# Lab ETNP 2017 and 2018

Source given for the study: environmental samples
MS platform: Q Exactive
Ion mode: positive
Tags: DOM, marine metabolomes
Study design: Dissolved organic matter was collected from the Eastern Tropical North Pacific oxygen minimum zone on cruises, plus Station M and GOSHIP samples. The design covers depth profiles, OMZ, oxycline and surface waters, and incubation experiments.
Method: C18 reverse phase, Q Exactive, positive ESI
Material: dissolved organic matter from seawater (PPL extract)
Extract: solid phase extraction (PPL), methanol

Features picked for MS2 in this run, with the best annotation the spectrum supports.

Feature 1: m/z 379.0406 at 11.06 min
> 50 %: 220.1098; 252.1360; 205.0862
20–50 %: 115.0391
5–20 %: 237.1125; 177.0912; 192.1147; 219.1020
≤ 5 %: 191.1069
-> No confident match or formula.

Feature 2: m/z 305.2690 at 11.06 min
> 50 %: 89.0599
20–50 %: 151.0967 [C6H15O4+]; 85.1014 [C6H13+]
5–20 %: 133.0861; 107.0704 [C4H11O3+]
-> Composition C17H37O4+; not identified further. Likely class: Organooxygen compounds. Estimated probability 1.00.

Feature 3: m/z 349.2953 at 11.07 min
> 50 %: 89.0599
20–50 %: 133.0861
5–20 %: 85.1014 [C6H13+]; 195.1230 [C8H19O5+]; 107.0704 [C4H11O3+]; 151.0969 [C6H15O4+]; 177.1125
≤ 5 %: 349.2958 [C19H41O5+ (precursor)]
-> Likely formula C19H40O5 ([M+H]+, ion C19H41O5+). Likely class: Organooxygen compounds. Estimated probability 0.99.
Candidates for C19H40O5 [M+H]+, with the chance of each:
0.43 2-[2-[2-(2-undecoxyethoxy)ethoxy]ethoxy]ethanol, CCCCCCCCCCCOCCOCCOCCOCCO
0.06 2-[2-[2-[2-(3-methyldecoxy)ethoxy]ethoxy]ethoxy]ethanol, CCCCCCCC(C)CCOCCOCCOCCOCCO
0.05 2-[2-[2-[2-(2-methyldecoxy)ethoxy]ethoxy]ethoxy]ethanol, CCCCCCCCC(C)COCCOCCOCCOCCO
0.04 2-[2-[2-[2-(9-methyldecoxy)ethoxy]ethoxy]ethoxy]ethanol, CC(C)CCCCCCCCOCCOCCOCCOCCO
0.03 2-[2-[2-[2-(4-methyldecoxy)ethoxy]ethoxy]ethoxy]ethanol, CCCCCCC(C)CCCOCCOCCOCCOCCO
0.39 something else

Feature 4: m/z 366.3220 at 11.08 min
> 50 %: 89.0598
20–50 %: 133.0861; 195.1229 [C8H19O5+]; 349.2954 [C19H41O5+ (loss of NH3)]
5–20 %: 85.1014 [C6H13+]; 177.1124; 151.0966 [C6H15O4+]; 107.0704 [C4H11O3+]
-> Likely formula C19H40O5 ([M+NH4]+, ion C19H44NO5+). Likely class: Organooxygen compounds. Estimated probability 0.99.
Candidates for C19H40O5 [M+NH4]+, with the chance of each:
0.49 2-[2-[2-(2-undecoxyethoxy)ethoxy]ethoxy]ethanol, CCCCCCCCCCCOCCOCCOCCOCCO
0.51 something else

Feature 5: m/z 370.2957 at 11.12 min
> 50 %: 227.1283 [C12H19O4+]; 121.0650 [C8H9O+]; 165.0914 [C10H13O2+]
20–50 %: 89.0599; 85.1014 [C6H13+]; 133.0862
5–20 %: 93.0701 [C7H9+]; 139.0756 [C8H11O2+]; 147.0808 [C10H11O+]
≤ 5 %: 209.1176; 95.0492 [C6H7O+]
-> Likely formula C21H36O4 ([M+NH4]+, ion C21H40NO4+). Likely class: Phenol ethers. Estimated probability 0.99.
Candidates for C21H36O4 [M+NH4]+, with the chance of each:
0.29 CCCCCCC(C)(C)c1ccc(OCCOCCOCCO)cc1
0.71 something else

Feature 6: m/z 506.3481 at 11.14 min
> 50 %: 213.1125 [C11H17O4+]; 387.2537 [C24H35O4+]; 331.1910 [C20H27O4+]; 471.3114 [C29H43O5+ (loss of H2O + NH3)]
20–50 %: 405.2644 [C24H37O5+]; 167.1070 [C10H15O2+]; 349.2016 [C20H29O5+]; 489.3224 [C29H45O6+ (loss of NH3)]; 171.1383 [C10H19O2+]; 153.0913 [C9H13O2+]; 165.0913 [C10H13O2+]; 139.0392 [C7H7O3+]; 211.0968 [C11H15O4+]
5–20 %: 137.0963 [C9H13O+]; 345.2428 [C22H33O3+]; 293.1387 [C16H21O5+]; 247.1697 [C16H23O2+]; 195.1020 [C11H15O3+]
-> Composition C29H48NO6+; not identified further. Estimated probability 1.00.

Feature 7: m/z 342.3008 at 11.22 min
> 50 %: 214.1805 [C12H24NO2+]; 95.0857 [C7H11+]; 161.1328 [C12H17+]; 179.1433 [C12H19O+]
20–50 %: 81.0702 [C6H9+]; 215.1646 [C12H23O3+]; 197.1539 [C12H21O2+]; 109.1013 [C8H13+]; 198.1854 [C12H24NO+]; 85.0650 [C5H9O+]
5–20 %: 83.0858 [C6H11+]; 127.1120 [C8H15O+]; 133.1015 [C10H13+]; 97.0650 [C6H9O+]; 119.0857 [C9H11+]; 137.1326 [C10H17+]; 307.2631 [C20H35O2+ (loss of H2O + NH3)]; 135.1170 [C10H15+]
-> Composition C20H40NO3+; not identified further. Estimated probability 0.91.

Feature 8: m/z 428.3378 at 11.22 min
> 50 %: 201.1487 [C11H21O3+]
20–50 %: 109.1014 [C8H13+]; 173.1175 [C9H17O3+]; 271.1547 [C14H23O5+]; 172.1335 [C9H18NO2+]; 121.0650 [C8H9O+]; 95.0857 [C7H11+]; 89.0599
5–20 %: 165.0914 [C10H13O2+]; 85.1015 [C6H13+]; 81.0701 [C6H9+]; 197.1903 [C13H25O+]; 127.1121 [C8H15O+]; 189.1641 [C14H21+]; 155.1066 [C9H15O2+]; 207.1744 [C14H23O+]; 225.1850 [C14H25O2+]; 229.1799 [C13H25O3+]
-> Composition C24H46NO5+; not identified further. Likely class: Glycerolipids. Estimated probability 0.98.

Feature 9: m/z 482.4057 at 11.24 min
> 50 %: 89.0599; 133.0862
20–50 %: 283.1755 [C12H27O7+]; 85.1014 [C6H13+]; 465.3793 [C25H53O7+ (loss of NH3)]; 177.1125
5–20 %: 301.0602; 225.0623; 223.0650; 111.1171 [C8H15+]
≤ 5 %: 299.0598; 97.1013 [C7H13+]; 113.1327 [C8H17+]
-> Likely formula C25H52O7 ([M+NH4]+, ion C25H56NO7+). Likely class: Organooxygen compounds. Estimated probability 0.97.
Candidates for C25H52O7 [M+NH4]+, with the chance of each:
0.30 CCCCCCCCCCCCCOCCOCCOCCOCCOCCOCCO
0.09 CC(C)CCCCCCCCCCOCCOCCOCCOCCOCCOCCO
0.61 something else

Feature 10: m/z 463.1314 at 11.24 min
> 50 %: 299.0622 [C16H9F2N2O2+]; 223.0641; 225.0434
5–20 %: 91.0577 [C4H11S+]; 167.0556; 355.0716; 283.0309; 383.3134; 285.0097; 227.0227; 359.0300 [C17H9F2N2O3S+]; 281.0505; 297.0829
≤ 5 %: 149.0452; 303.0211 [C15H6F3N2S+]; 268.9795
-> Composition C23H22F3N2O3S+; not identified further. Estimated probability 0.92.

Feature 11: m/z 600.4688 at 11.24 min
> 50 %: 89.0599 [C4H9O2+]; 133.0862 [C6H13O3+]
20–50 %: 85.1014 [C6H13+]
5–20 %: 177.1127 [C8H17O4+]; 257.2484 [C16H33O2+]; 117.0912 [C6H13O2+]; 583.4456; 85.0762; 87.0440 [C4H7O2+]
≤ 5 %: 301.2744 [C18H37O3+]; 97.1015 [C7H13+]
-> Likely formula C30H62O10 ([M+NH4]+, ion C30H66NO10+). Likely class: Organooxygen compounds. Estimated probability 0.96.
Candidates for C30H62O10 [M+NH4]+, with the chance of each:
0.51 CCCCCCCCCCOCC(C)OCC(C)OCCOCCOCCOCCOCCOCCOCCO
0.03 Polidocanol, CCCCCCCCCCCCOCCOCCOCCOCCOCCOCCOCCOCCOCCO
0.46 something else

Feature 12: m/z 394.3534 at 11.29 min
> 50 %: 89.0599; 195.1230 [C8H19O5+]; 133.0862
20–50 %: 377.3270 [C21H45O5+ (loss of NH3)]; 85.1015 [C6H13+]
5–20 %: 177.1127; 151.0967 [C6H15O4+]; 212.1644 [C12H22NO2+]; 107.0705 [C4H11O3+]
≤ 5 %: 111.1176 [C8H15+]; 117.0548 [C5H9O3+]
-> Likely formula C21H44O5 ([M+NH4]+, ion C21H48NO5+). Likely class: Organooxygen compounds. Estimated probability 0.98.
Candidates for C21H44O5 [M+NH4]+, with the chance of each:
0.39 2-[2-[2-(2-tridecoxyethoxy)ethoxy]ethoxy]ethanol, CCCCCCCCCCCCCOCCOCCOCCOCCO
0.11 2-[2-[2-[2-(11-methyldodecoxy)ethoxy]ethoxy]ethoxy]ethanol, CC(C)CCCCCCCCCCOCCOCCOCCOCCO
0.03 CCCCCCCCCC(C)CCOCCOCCOCCOCCO (in silico)
0.47 something else

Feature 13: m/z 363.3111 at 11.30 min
> 50 %: 89.0599
20–50 %: 133.0862
5–20 %: 195.1231 [C8H19O5+]; 85.1014 [C6H13+]; 107.0704 [C4H11O3+]; 151.0968 [C6H15O4+]; 177.1125; 363.3135 [C20H43O5+ (precursor)]
-> Composition C20H43O5+; not identified further. Likely class: Organooxygen compounds. Estimated probability 1.00.

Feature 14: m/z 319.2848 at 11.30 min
> 50 %: 89.0599
20–50 %: 85.1014 [C6H13+]; 151.0967 [C6H15O4+]
5–20 %: 133.0861; 107.0705 [C4H11O3+]
-> Level 3: C18H38O4 | [M+H]+ | Triethylene Glycol Monododecyl Ether or isomer | CCCCCCCCCCCCOCCOCCOCCO Branching and double-bond position are not determined by this spectrum.

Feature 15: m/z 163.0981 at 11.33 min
> 50 %: 122.0715 [C6H8N3+ (loss of C2H3N)]; 163.0982 [C8H11N4+ (precursor)]
20–50 %: 136.0872 [C7H10N3+ (loss of HCN)]; 81.0450 [C4H5N2+ (loss of C4H6N2)]; 105.0337; 82.0528; 123.0793 [C6H9N3+•]
5–20 %: 140.0821; 97.0763 [C5H9N2+ (loss of C3H2N2)]; 95.0605 [C5H7N2+ (loss of C3H4N2)]; 107.0494
-> Composition C8H11N4+; not identified further. Estimated probability 1.00.

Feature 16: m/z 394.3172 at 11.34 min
> 50 %: 117.0548 [C5H9O3+]
20–50 %: 89.0599 [C4H9O2+]; 195.1231 [C8H19O5+]
5–20 %: 85.1014 [C6H13+]; 133.0862 [C6H13O3+]; 223.1181 [C9H19O6+]; 377.3275; 163.0966 [C7H15O4+]
≤ 5 %: 151.0967 [C6H15O4+]
-> Likely formula C20H40O6 ([M+NH4]+, ion C20H44NO6+). Likely class: Carboxylic acids and derivatives. Estimated probability 0.99.
Candidates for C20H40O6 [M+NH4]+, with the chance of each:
0.12 CCCCCCCCCCCOCCOCCOCCOCC(=O)OC (in silico)
0.88 something else

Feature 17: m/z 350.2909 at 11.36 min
> 50 %: 117.0548 [C5H9O3+]
5–20 %: 179.0917 [C7H15O5+]; 89.0599; 151.0967 [C6H15O4+]; 85.1014 [C6H13+]; 103.0756 [C5H11O2+]; 87.0443 [C4H7O2+]; 107.0704 [C4H11O3+]
-> Likely formula C18H36O5 ([M+NH4]+, ion C18H40NO5+). Likely class: Carboxylic acids and derivatives. Estimated probability 0.96.
Candidates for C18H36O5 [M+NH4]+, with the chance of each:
0.08 CCCCCCCCCCCOCCOCCOCC(=O)OC (in silico)
0.04 CCCCCCCCCCCOCCOCCOCCOC=O (in silico)
0.88 something else

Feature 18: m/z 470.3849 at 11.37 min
> 50 %: 172.1335 [C9H18NO2+]; 173.1176 [C9H17O3+]; 109.1014 [C8H13+]
20–50 %: 155.1068 [C9H15O2+]
5–20 %: 95.0857 [C7H11+]; 200.1649 [C11H22NO2+]; 81.0701 [C6H9+]; 119.0859 [C9H11+]; 85.0648 [C5H9O+]; 147.1171 [C11H15+]; 281.2481 [C18H33O2+]; 165.1280 [C11H17O+]; 137.0962 [C9H13O+]; 83.0857 [C6H11+]; 97.1015 [C7H13+]; 214.1805 [C12H24NO2+]
≤ 5 %: 183.1383 [C11H19O2+]; 201.1487 [C11H21O3+]
-> Composition C27H52NO5+; not identified further. Estimated probability 0.94.

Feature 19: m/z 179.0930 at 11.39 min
> 50 %: 137.0824 [C6H9N4+ (loss of C2H2O)]
20–50 %: 95.0606 [C5H7N2+ (loss of C3H4N2O)]; 179.0933 [C8H11N4O+ (precursor)]
5–20 %: 120.0559 [C6H6N3+ (loss of C2H5NO)]; 138.0665 [C6H8N3O+ (loss of C2H3N)]; 161.0828 [C8H9N4+ (loss of H2O)]; 81.0451 [C4H5N2+ (loss of C4H6N2O)]
≤ 5 %: 96.0558 [C4H6N3+ (loss of C4H5NO)]; 97.0399 [C4H5N2O+ (loss of C4H6N2)]; 110.0715 [C5H8N3+ (loss of C3H3NO)]; 138.1028
-> Composition C8H11N4O+; not identified further. Estimated probability 0.96.

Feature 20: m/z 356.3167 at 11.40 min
> 50 %: 228.1964 [C13H26NO2+]; 175.1485 [C13H19+]; 95.0857 [C7H11+]; 193.1590 [C13H21O+]; 109.1014 [C8H13+]
20–50 %: 83.0858 [C6H11+]; 81.0702 [C6H9+]; 211.1696 [C13H23O2+]; 97.1014 [C7H13+]
5–20 %: 133.1014 [C10H13+]; 119.0857 [C9H11+]; 210.1856 [C13H24NO+]; 147.1170 [C11H15+]; 151.1483 [C11H19+]; 229.1806 [C13H25O3+]; 93.0701 [C7H9+]; 135.1172 [C10H15+]; 149.1327 [C11H17+]
-> Composition C21H42NO3+; not identified further. Estimated probability 0.94.

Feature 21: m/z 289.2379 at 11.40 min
> 50 %: 117.0548 [C5H9O3+]; 103.0392 [C4H7O3+]
20–50 %: 191.1797 [C14H23+ (loss of C2H10O4)]; 135.0654 [C5H11O4+]
5–20 %: 85.1015 [C6H13+]; 95.0855 [C7H11+]; 135.1173 [C10H15+]; 109.1014 [C8H13+]
≤ 5 %: 81.0702 [C6H9+]; 75.0445 [C3H7O2+]; 271.2061
-> Likely formula C16H32O4 ([M+H]+, ion C16H33O4+). Estimated probability 0.91.

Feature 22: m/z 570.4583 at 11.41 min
> 50 %: 89.0599 [C4H9O2+]; 133.0862 [C6H13O3+]
20–50 %: 371.2286 [C16H35O9+]; 177.1126 [C8H17O4+]
≤ 5 %: 283.1775; 87.0441 [C4H7O2+]
-> Likely formula C29H60O9 ([M+NH4]+, ion C29H64NO9+). Likely class: Organooxygen compounds. Estimated probability 0.96.
Candidates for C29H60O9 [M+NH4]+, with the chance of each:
0.26 CCCCCCCCCCCC(C)OCCOCCOCCOCCOCCOCCOCCOCCO
0.14 CCCCCCCCCCCCCOCCOCCOCCOCCOCCOCCOCCOCCO
0.04 CCCCCCCCCCC(CC)OCCOCCOCCOCCOCCOCCOCCOCCO (in silico)
0.03 CCCCCCC(CCCCCC)OCCOCCOCCOCCOCCOCCOCCOCCO (in silico)
0.53 something else

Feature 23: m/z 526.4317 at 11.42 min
> 50 %: 89.0599; 133.0862
20–50 %: 327.2020 [C14H31O8+]
5–20 %: 177.1126; 313.2744
≤ 5 %: 283.1761 [C12H27O7+]; 171.1381 [C10H19O2+]
-> Likely formula C27H56O8 ([M+NH4]+, ion C27H60NO8+). Likely class: Organooxygen compounds. Estimated probability 0.98.
Candidates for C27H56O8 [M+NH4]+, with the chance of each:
0.19 CCCCCCCCCCCCCOCCOCCOCCOCCOCCOCCOCCO
0.10 CCCCCCCCCCCC(C)OCCOCCOCCOCCOCCOCCOCCO (in silico)
0.71 something else

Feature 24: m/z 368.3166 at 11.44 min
> 50 %: 186.1492 [C10H20NO2+]; 154.1229 [C9H16NO+]
5–20 %: 109.1014 [C8H13+]
-> Likely formula C22H41NO3 ([M+H]+, ion C22H42NO3+). Estimated probability 0.98.

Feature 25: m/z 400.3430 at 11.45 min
> 50 %: 196.1699 [C12H22NO+]; 214.1806 [C12H24NO2+]; 200.2013 [C12H26NO+]; 95.0857 [C7H11+]; 137.0963 [C9H13O+]
20–50 %: 161.1332 [C12H17+]; 186.1491 [C10H20NO2+]; 179.1432 [C12H19O+]; 109.1014 [C8H13+]; 119.0858 [C9H11+]; 81.0700 [C6H9+]; 154.1227 [C9H16NO+]; 197.1534 [C12H21O2+]; 75.0444 [C3H7O2+]
5–20 %: 215.1645 [C12H23O3+]; 169.1226 [C10H17O2+]; 311.2960; 201.1488 [C11H21O3+]
-> Composition C23H46NO4+; not identified further. Estimated probability 0.97.

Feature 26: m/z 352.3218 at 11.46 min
> 50 %: 335.2950 [C22H39O2+ (loss of NH3)]; 334.2383; 154.0864 [C8H12NO2+]; 95.0857 [C7H11+]; 81.0702 [C6H9+]; 197.0815
20–50 %: 109.1013 [C8H13+]; 306.2433; 83.0858 [C6H11+]; 169.0862; 352.3199 [C22H42NO2+ (precursor)]; 123.1169 [C9H15+]; 170.1542 [C10H20NO+]; 236.1655
5–20 %: 135.1165 [C10H15+]; 317.2836 [C22H37O+ (loss of H2O + NH3)]; 137.1324 [C10H17+]; 107.0853 [C8H11+]
-> Composition C22H42NO2+; not identified further. Estimated probability 0.97.

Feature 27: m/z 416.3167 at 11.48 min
> 50 %: 216.1388 [C14H18NO+]
20–50 %: 191.1069 [C12H15O2+]
5–20 %: 148.0759 [C9H10NO+]; 252.2326 [C16H30NO+]; 234.1491 [C14H20NO2+]; 149.0601 [C9H9O2+]; 175.1120 [C12H15O+]
≤ 5 %: 217.1228 [C14H17O2+]; 135.0805 [C9H11O+]
-> Composition C26H42NO3+; not identified further. Estimated probability 0.98.

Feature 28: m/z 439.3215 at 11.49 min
> 50 %: 353.2482 [C24H33O2+ (loss of C5H10O)]
20–50 %: 439.3215 [C29H43O3+ (precursor)]; 297.1854 [C20H25O2+]
5–20 %: 109.1014 [C8H13+]; 195.1381 [C12H19O2+]; 327.1960 [C21H27O3+]; 326.1882; 89.0598
≤ 5 %: 95.0857 [C7H11+]
-> Composition C29H43O3+; not identified further. Estimated probability 0.97.

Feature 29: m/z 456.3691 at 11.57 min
> 50 %: 229.1802 [C13H25O3+]; 173.1175 [C9H17O3+]; 172.1337 [C9H18NO2+]; 95.0857 [C7H11+]; 109.1013 [C8H13+]; 81.0702 [C6H9+]
20–50 %: 200.1647 [C11H22NO2+]; 201.1487 [C11H21O3+]; 155.1069 [C9H15O2+]
5–20 %: 147.1170 [C11H15+]; 123.1173 [C9H15+]; 85.0650 [C5H9O+]; 165.1278 [C11H17O+]; 133.1013 [C10H13+]; 83.0859 [C6H11+]; 197.1912 [C13H25O+]; 119.0859 [C9H11+]; 210.1854 [C13H24NO+]
-> Tentative composition C26H50NO5+. Estimated probability 0.87.
